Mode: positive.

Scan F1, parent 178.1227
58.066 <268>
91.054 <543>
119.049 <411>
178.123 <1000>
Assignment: Ion formula C11H16NO+; adduct and structure open. (p = 1.00). Observed at 15.9 min.
Possible structures for C11H16NO [M]+ (probability): (3-formylphenyl)methyl-trimethylazanium, C[N+](C)(C)Cc1cccc(C=O)c1, p=0.34; (2-formylphenyl)methyl-trimethylazanium, C[N+](C)(C)Cc1ccccc1C=O, p=0.27; trimethyl(phenacyl)azanium, C[N+](C)(C)CC(=O)c1ccccc1, p=0.16; (4-formylphenyl)methyl-trimethylazanium, C[N+](C)(C)Cc1ccc(C=O)cc1, p=0.04; not listed, p=0.19

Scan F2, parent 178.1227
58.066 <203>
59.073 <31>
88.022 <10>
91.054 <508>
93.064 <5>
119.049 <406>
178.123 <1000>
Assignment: Ion formula C11H16NO+; adduct and structure open. (p = 1.00). Observed at 16.0 min.
Possible structures for C11H16NO [M]+ (probability): (3-formylphenyl)methyl-trimethylazanium, C[N+](C)(C)Cc1cccc(C=O)c1, p=0.34; (2-formylphenyl)methyl-trimethylazanium, C[N+](C)(C)Cc1ccccc1C=O, p=0.27; trimethyl(phenacyl)azanium, C[N+](C)(C)CC(=O)c1ccccc1, p=0.16; (4-formylphenyl)methyl-trimethylazanium, C[N+](C)(C)Cc1ccc(C=O)cc1, p=0.04; not listed, p=0.19

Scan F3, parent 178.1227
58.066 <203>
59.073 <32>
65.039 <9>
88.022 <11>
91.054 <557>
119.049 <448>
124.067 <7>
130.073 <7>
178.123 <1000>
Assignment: Ion formula C11H16NO+; adduct and structure open. (p = 1.00). Observed at 16.2 min.
Possible structures for C11H16NO [M]+ (probability): (3-formylphenyl)methyl-trimethylazanium, C[N+](C)(C)Cc1cccc(C=O)c1, p=0.34; (2-formylphenyl)methyl-trimethylazanium, C[N+](C)(C)Cc1ccccc1C=O, p=0.27; trimethyl(phenacyl)azanium, C[N+](C)(C)CC(=O)c1ccccc1, p=0.16; (4-formylphenyl)methyl-trimethylazanium, C[N+](C)(C)Cc1ccc(C=O)cc1, p=0.04; not listed, p=0.19

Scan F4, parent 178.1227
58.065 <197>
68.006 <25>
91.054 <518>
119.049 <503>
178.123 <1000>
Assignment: Ion formula C11H16NO+; adduct and structure open. (p = 1.00). Observed at 16.3 min.
Possible structures for C11H16NO [M]+ (probability): (3-formylphenyl)methyl-trimethylazanium, C[N+](C)(C)Cc1cccc(C=O)c1, p=0.34; (2-formylphenyl)methyl-trimethylazanium, C[N+](C)(C)Cc1ccccc1C=O, p=0.27; trimethyl(phenacyl)azanium, C[N+](C)(C)CC(=O)c1ccccc1, p=0.16; (4-formylphenyl)methyl-trimethylazanium, C[N+](C)(C)Cc1ccc(C=O)cc1, p=0.04; not listed, p=0.19

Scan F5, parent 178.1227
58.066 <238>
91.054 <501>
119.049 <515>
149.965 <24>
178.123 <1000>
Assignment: Ion formula C11H16NO+; adduct and structure open. Likely class: Benzene and substituted derivatives. (p = 1.00). Observed at 16.4 min.
Possible structures for C11H16NO [M]+ (probability): (3-formylphenyl)methyl-trimethylazanium, C[N+](C)(C)Cc1cccc(C=O)c1, p=0.34; (2-formylphenyl)methyl-trimethylazanium, C[N+](C)(C)Cc1ccccc1C=O, p=0.27; trimethyl(phenacyl)azanium, C[N+](C)(C)CC(=O)c1ccccc1, p=0.16; (4-formylphenyl)methyl-trimethylazanium, C[N+](C)(C)Cc1ccc(C=O)cc1, p=0.04; not listed, p=0.19

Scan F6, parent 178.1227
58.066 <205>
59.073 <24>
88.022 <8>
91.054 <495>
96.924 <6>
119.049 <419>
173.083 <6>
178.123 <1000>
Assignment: Ion formula C11H16NO+; adduct and structure open. (p = 1.00). Observed at 16.6 min.
Possible structures for C11H16NO [M]+ (probability): (3-formylphenyl)methyl-trimethylazanium, C[N+](C)(C)Cc1cccc(C=O)c1, p=0.34; (2-formylphenyl)methyl-trimethylazanium, C[N+](C)(C)Cc1ccccc1C=O, p=0.27; trimethyl(phenacyl)azanium, C[N+](C)(C)CC(=O)c1ccccc1, p=0.16; (4-formylphenyl)methyl-trimethylazanium, C[N+](C)(C)Cc1ccc(C=O)cc1, p=0.04; not listed, p=0.19

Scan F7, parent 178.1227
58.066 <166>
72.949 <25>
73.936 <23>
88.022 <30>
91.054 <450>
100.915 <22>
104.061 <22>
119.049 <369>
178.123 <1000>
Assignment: Ion formula C11H16NO+; adduct and structure open. (p = 1.00). Observed at 16.7 min.
Possible structures for C11H16NO [M]+ (probability): (3-formylphenyl)methyl-trimethylazanium, C[N+](C)(C)Cc1cccc(C=O)c1, p=0.34; (2-formylphenyl)methyl-trimethylazanium, C[N+](C)(C)Cc1ccccc1C=O, p=0.27; trimethyl(phenacyl)azanium, C[N+](C)(C)CC(=O)c1ccccc1, p=0.16; (4-formylphenyl)methyl-trimethylazanium, C[N+](C)(C)Cc1ccc(C=O)cc1, p=0.04; not listed, p=0.19

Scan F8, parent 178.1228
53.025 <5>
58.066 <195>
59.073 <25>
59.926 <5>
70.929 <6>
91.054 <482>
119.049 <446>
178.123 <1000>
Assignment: Ion formula C11H16NO+; adduct and structure open. (p = 1.00). Observed at 16.9 min.
Possible structures for C11H16NO [M]+ (probability): (3-formylphenyl)methyl-trimethylazanium, C[N+](C)(C)Cc1cccc(C=O)c1, p=0.34; (2-formylphenyl)methyl-trimethylazanium, C[N+](C)(C)Cc1ccccc1C=O, p=0.27; trimethyl(phenacyl)azanium, C[N+](C)(C)CC(=O)c1ccccc1, p=0.16; (4-formylphenyl)methyl-trimethylazanium, C[N+](C)(C)Cc1ccc(C=O)cc1, p=0.04; not listed, p=0.19

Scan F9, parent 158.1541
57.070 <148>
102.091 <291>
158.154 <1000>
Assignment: C9H20NO+; most likely C9H19NO as [M+H]+. No structure assigned. (p = 0.98). Observed at 17.0 min.

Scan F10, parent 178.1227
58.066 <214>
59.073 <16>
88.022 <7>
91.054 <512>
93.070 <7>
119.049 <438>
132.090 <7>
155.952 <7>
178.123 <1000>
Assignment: Ion formula C11H16NO+; adduct and structure open. (p = 1.00). Observed at 17.0 min.
Possible structures for C11H16NO [M]+ (probability): (3-formylphenyl)methyl-trimethylazanium, C[N+](C)(C)Cc1cccc(C=O)c1, p=0.34; (2-formylphenyl)methyl-trimethylazanium, C[N+](C)(C)Cc1ccccc1C=O, p=0.27; trimethyl(phenacyl)azanium, C[N+](C)(C)CC(=O)c1ccccc1, p=0.16; (4-formylphenyl)methyl-trimethylazanium, C[N+](C)(C)Cc1ccc(C=O)cc1, p=0.04; not listed, p=0.19

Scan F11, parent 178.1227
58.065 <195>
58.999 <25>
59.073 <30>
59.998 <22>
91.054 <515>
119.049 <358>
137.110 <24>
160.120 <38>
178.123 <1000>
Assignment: Ion formula C11H16NO+; adduct and structure open. (p = 1.00). Observed at 17.1 min.
Possible structures for C11H16NO [M]+ (probability): (3-formylphenyl)methyl-trimethylazanium, C[N+](C)(C)Cc1cccc(C=O)c1, p=0.34; (2-formylphenyl)methyl-trimethylazanium, C[N+](C)(C)Cc1ccccc1C=O, p=0.27; trimethyl(phenacyl)azanium, C[N+](C)(C)CC(=O)c1ccccc1, p=0.16; (4-formylphenyl)methyl-trimethylazanium, C[N+](C)(C)Cc1ccc(C=O)cc1, p=0.04; not listed, p=0.19

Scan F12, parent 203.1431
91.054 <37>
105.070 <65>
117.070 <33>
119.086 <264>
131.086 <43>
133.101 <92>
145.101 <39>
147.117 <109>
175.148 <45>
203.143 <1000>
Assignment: Ion formula C14H19O+; adduct and structure open. (p = 1.00). Observed at 17.2 min.

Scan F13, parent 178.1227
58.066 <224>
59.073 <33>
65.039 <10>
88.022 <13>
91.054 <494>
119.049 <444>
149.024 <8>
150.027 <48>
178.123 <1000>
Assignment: Ion formula C11H16NO+; adduct and structure open. (p = 1.00). Observed at 17.3 min.
Possible structures for C11H16NO [M]+ (probability): (3-formylphenyl)methyl-trimethylazanium, C[N+](C)(C)Cc1cccc(C=O)c1, p=0.34; (2-formylphenyl)methyl-trimethylazanium, C[N+](C)(C)Cc1ccccc1C=O, p=0.27; trimethyl(phenacyl)azanium, C[N+](C)(C)CC(=O)c1ccccc1, p=0.16; (4-formylphenyl)methyl-trimethylazanium, C[N+](C)(C)Cc1ccc(C=O)cc1, p=0.04; not listed, p=0.19

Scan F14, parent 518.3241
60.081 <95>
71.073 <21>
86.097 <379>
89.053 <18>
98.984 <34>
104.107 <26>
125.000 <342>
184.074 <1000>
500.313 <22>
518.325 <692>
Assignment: Fragments are those of a lysophosphatidylcholine. Mass fits LPC 18:3, C26H48NO7P, as [M+H]+. Observed at 17.3 min.

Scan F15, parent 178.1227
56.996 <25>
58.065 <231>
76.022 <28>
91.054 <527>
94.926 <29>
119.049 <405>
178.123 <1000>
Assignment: Ion formula C11H16NO+; adduct and structure open. (p = 1.00). Observed at 17.4 min.
Possible structures for C11H16NO [M]+ (probability): (3-formylphenyl)methyl-trimethylazanium, C[N+](C)(C)Cc1cccc(C=O)c1, p=0.34; (2-formylphenyl)methyl-trimethylazanium, C[N+](C)(C)Cc1ccccc1C=O, p=0.27; trimethyl(phenacyl)azanium, C[N+](C)(C)CC(=O)c1ccccc1, p=0.16; (4-formylphenyl)methyl-trimethylazanium, C[N+](C)(C)Cc1ccc(C=O)cc1, p=0.04; not listed, p=0.19

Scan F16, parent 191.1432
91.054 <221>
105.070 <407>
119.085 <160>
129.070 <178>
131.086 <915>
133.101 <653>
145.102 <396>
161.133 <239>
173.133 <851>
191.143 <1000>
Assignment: Ion formula C13H19O+; adduct and structure open. (p = 1.00). Observed at 17.5 min.

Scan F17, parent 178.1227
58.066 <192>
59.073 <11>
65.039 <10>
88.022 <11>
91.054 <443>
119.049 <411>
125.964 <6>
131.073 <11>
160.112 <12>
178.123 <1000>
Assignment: Ion formula C11H16NO+; adduct and structure open. (p = 1.00). Observed at 17.6 min.
Possible structures for C11H16NO [M]+ (probability): (3-formylphenyl)methyl-trimethylazanium, C[N+](C)(C)Cc1cccc(C=O)c1, p=0.34; (2-formylphenyl)methyl-trimethylazanium, C[N+](C)(C)Cc1ccccc1C=O, p=0.27; trimethyl(phenacyl)azanium, C[N+](C)(C)CC(=O)c1ccccc1, p=0.16; (4-formylphenyl)methyl-trimethylazanium, C[N+](C)(C)Cc1ccc(C=O)cc1, p=0.04; not listed, p=0.19

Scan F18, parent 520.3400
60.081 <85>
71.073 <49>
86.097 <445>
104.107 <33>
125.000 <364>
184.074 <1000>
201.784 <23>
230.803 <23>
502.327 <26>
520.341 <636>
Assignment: [M+H]+ of LPC 18:2, C26H50NO7P (rule-based lipid annotation). Observed at 17.7 min.

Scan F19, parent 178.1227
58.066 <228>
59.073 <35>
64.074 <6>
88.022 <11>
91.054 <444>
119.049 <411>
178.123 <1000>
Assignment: Ion formula C11H16NO+; adduct and structure open. Likely class: Benzene and substituted derivatives. (p = 1.00). Observed at 17.7 min.
Possible structures for C11H16NO [M]+ (probability): (3-formylphenyl)methyl-trimethylazanium, C[N+](C)(C)Cc1cccc(C=O)c1, p=0.34; (2-formylphenyl)methyl-trimethylazanium, C[N+](C)(C)Cc1ccccc1C=O, p=0.27; trimethyl(phenacyl)azanium, C[N+](C)(C)CC(=O)c1ccccc1, p=0.16; (4-formylphenyl)methyl-trimethylazanium, C[N+](C)(C)Cc1ccc(C=O)cc1, p=0.04; not listed, p=0.19

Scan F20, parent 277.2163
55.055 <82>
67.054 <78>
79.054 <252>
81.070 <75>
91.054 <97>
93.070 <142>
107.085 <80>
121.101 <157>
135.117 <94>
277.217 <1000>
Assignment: Ion formula C18H29O2+; adduct and structure open. Likely class: Fatty Acyls. (p = 1.00). Observed at 17.8 min.

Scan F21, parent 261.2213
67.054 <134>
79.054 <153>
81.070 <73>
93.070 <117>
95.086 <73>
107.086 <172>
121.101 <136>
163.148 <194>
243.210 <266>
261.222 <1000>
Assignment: Ion formula C18H29O+; adduct and structure open. (p = 1.00). Observed at 17.9 min.

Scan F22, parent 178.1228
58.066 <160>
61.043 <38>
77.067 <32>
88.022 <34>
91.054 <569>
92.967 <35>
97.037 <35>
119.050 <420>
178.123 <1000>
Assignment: Ion formula C11H16NO+; adduct and structure open. (p = 1.00). Observed at 17.9 min.
Possible structures for C11H16NO [M]+ (probability): (3-formylphenyl)methyl-trimethylazanium, C[N+](C)(C)Cc1cccc(C=O)c1, p=0.34; (2-formylphenyl)methyl-trimethylazanium, C[N+](C)(C)Cc1ccccc1C=O, p=0.27; trimethyl(phenacyl)azanium, C[N+](C)(C)CC(=O)c1ccccc1, p=0.16; (4-formylphenyl)methyl-trimethylazanium, C[N+](C)(C)Cc1ccc(C=O)cc1, p=0.04; not listed, p=0.19

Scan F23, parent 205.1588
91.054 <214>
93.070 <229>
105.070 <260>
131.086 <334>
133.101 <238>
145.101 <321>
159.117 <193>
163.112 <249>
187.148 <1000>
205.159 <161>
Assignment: Ion formula C14H21O+; adduct and structure open. (p = 1.00). Observed at 17.9 min.
Possible structures for C14H22O2 [M+H-H2O]+ (probability): 1-[3-(2-hydroxy-2-methylpropyl)phenyl]-2-methylpropan-2-ol, CC(C)(O)Cc1cccc(CC(C)(C)O)c1, p=0.06; 1-[4-(2-hydroxy-2-methylpropyl)phenyl]-2-methylpropan-2-ol, CC(C)(O)Cc1ccc(CC(C)(C)O)cc1, p=0.04; 1-[4-(1-hydroxy-2-methylpropyl)phenyl]-2-methylpropan-1-ol, CC(C)C(O)c1ccc(C(O)C(C)C)cc1, p=0.03; not listed, p=0.87

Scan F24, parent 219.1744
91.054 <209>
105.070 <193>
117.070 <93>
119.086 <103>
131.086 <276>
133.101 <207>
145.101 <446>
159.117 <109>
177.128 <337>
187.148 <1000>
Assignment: Ion formula C15H23O+; adduct and structure open. (p = 1.00). Observed at 17.9 min.

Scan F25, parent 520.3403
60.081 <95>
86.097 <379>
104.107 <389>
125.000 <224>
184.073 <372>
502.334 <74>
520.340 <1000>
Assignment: [M+H]+ of LPC 18:2, C26H50NO7P (rule-based lipid annotation). Double-bond position and branching are not determined. Observed at 18.0 min.

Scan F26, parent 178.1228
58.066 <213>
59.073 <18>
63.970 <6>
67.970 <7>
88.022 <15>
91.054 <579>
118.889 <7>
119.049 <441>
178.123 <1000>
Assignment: Ion formula C11H16NO+; adduct and structure open. (p = 1.00). Observed at 18.0 min.
Possible structures for C11H16NO [M]+ (probability): (3-formylphenyl)methyl-trimethylazanium, C[N+](C)(C)Cc1cccc(C=O)c1, p=0.34; (2-formylphenyl)methyl-trimethylazanium, C[N+](C)(C)Cc1ccccc1C=O, p=0.27; trimethyl(phenacyl)azanium, C[N+](C)(C)CC(=O)c1ccccc1, p=0.16; (4-formylphenyl)methyl-trimethylazanium, C[N+](C)(C)Cc1ccc(C=O)cc1, p=0.04; not listed, p=0.19

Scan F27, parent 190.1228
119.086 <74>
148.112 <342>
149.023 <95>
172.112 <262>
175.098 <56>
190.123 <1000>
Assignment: C12H16NO+; most likely C12H15NO as [M+H]+. No structure assigned. (p = 0.92). Observed at 18.0 min.
Possible structures (probability): 4-[4-(dimethylamino)phenyl]but-3-en-2-one, CC(=O)C=Cc1ccc(N(C)C)cc1 as [M+H]+, p=0.08; 4-(4-methylanilino)pent-3-en-2-one, CC(=O)C=C(C)Nc1ccc(C)cc1 as [M+H]+, p=0.03; CCc1cccc(C(C)O)c1NC(C)=O as [M+H-H2O]+ (in silico), p=0.03; not listed, p=0.86

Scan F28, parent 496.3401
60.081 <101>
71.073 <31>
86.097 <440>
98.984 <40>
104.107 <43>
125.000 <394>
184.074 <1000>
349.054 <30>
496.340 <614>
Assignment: [M+H]+ of LPC 16:0, C24H50NO7P (rule-based lipid annotation). Observed at 18.0 min.

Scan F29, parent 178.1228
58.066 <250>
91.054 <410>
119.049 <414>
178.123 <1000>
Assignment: Ion formula C11H16NO+; adduct and structure open. Likely class: Benzene and substituted derivatives. (p = 1.00). Observed at 18.2 min.
Possible structures for C11H16NO [M]+ (probability): (3-formylphenyl)methyl-trimethylazanium, C[N+](C)(C)Cc1cccc(C=O)c1, p=0.34; (2-formylphenyl)methyl-trimethylazanium, C[N+](C)(C)Cc1ccccc1C=O, p=0.27; trimethyl(phenacyl)azanium, C[N+](C)(C)CC(=O)c1ccccc1, p=0.16; (4-formylphenyl)methyl-trimethylazanium, C[N+](C)(C)Cc1ccc(C=O)cc1, p=0.04; not listed, p=0.19

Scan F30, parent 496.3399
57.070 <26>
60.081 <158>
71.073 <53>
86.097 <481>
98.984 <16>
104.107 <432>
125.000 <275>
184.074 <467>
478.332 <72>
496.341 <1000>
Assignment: lysophosphatidylcholine; LPC 16:0; C24H50NO7P; [M+H]+. Observed at 18.2 min.

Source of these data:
Organism or sample type: Camellia sinensis
Acquired on: Thermo Q-Exactive Focus
Preparation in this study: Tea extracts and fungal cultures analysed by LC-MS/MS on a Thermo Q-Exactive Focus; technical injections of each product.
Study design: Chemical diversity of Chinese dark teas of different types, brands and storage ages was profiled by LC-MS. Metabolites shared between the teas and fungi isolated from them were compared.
Time: 4 years storage
Factory: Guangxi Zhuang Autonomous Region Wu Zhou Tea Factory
Material: dark tea leaves
Treatment: Liubao tea
Project: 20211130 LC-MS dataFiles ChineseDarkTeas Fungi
Keywords: Chinese dark teas, fungi
MassIVE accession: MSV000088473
